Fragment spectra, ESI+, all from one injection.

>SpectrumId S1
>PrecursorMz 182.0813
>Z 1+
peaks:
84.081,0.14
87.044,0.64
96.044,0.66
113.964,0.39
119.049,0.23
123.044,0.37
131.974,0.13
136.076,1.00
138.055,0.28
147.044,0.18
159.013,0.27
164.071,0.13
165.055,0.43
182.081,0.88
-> Fragments: 165.055 C9H9O3+, 136.076 C8H10NO+, 96.044 C5H6NO+, 87.044 C4H7O2+. Ion formula C9H12NO3+; adduct and structure open. RT = 0.3 min

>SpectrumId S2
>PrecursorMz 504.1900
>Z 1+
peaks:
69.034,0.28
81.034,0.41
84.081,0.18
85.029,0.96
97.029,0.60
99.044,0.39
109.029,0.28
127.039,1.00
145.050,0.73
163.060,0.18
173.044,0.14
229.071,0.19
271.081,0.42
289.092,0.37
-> Fragments: 271.081 C12H15O7+, 145.050 C6H9O4+, 127.039 C6H7O3+, 97.029 C5H5O2+, 85.029 C4H5O2+, 81.034 C5H5O+. C18H34NO15+; most likely C18H30O15 as [M+NH4]+. No structure assigned. Likely class: Organooxygen compounds. RT = 0.3 min

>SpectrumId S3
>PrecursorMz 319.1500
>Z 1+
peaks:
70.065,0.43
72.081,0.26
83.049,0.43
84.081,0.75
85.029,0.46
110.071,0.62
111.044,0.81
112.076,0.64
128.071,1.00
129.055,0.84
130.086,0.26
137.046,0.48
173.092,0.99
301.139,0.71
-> Peaks explained: 173.092 C7H13N2O3+, 129.055 C6H9O3+, 128.071 C6H10NO2+. Tentative composition C13H23N2O7+. RT = 0.4 min.
Possible structures for C13H22N2O7 [M+H]+ (probability): CC1OC(O)C(O)C(NC(=O)C2(C)NC(=O)CC2(C)O)C1O 0.39 | other 0.61

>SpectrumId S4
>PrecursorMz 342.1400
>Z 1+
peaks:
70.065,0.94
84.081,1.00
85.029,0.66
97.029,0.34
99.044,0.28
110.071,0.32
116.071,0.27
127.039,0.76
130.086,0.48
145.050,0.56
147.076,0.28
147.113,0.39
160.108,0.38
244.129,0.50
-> Peaks explained: 127.039 C6H7O3+, 85.029 C4H5O2+. Ion formula C12H24NO10+; adduct and structure open. RT = 0.4 min

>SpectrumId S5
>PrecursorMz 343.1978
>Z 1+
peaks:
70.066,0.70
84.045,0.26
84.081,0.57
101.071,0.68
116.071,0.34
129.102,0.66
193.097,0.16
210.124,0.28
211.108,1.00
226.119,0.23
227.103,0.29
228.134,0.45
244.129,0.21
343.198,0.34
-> Peaks explained: 228.134 C10H18N3O3+, 211.108 C10H15N2O3+, 129.102 C6H13N2O+, 101.071 C4H9N2O+, 84.081 C5H10N+, 70.066 C4H8N+. C15H27N4O5+; most likely C15H26N4O5 as [M+H]+. No structure assigned. Likely class: Carboxylic acids and derivatives. RT = 0.4 min

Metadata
Source: Mus musculus
Mass spectrometer: Q Exactive
Preparation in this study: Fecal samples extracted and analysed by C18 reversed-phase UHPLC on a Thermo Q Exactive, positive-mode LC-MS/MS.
Strain: C57BL/6N
Time: day 2 of sleep disruption
Latitude and longitude as deposited: 42.06 N, 87.67 W
Material: feces
Treatment: sleep disruption
Method: C18 RP UHPLC, Q Exactive, positive mode
Medium: regular chow diet
Study: ONR MouseStudy
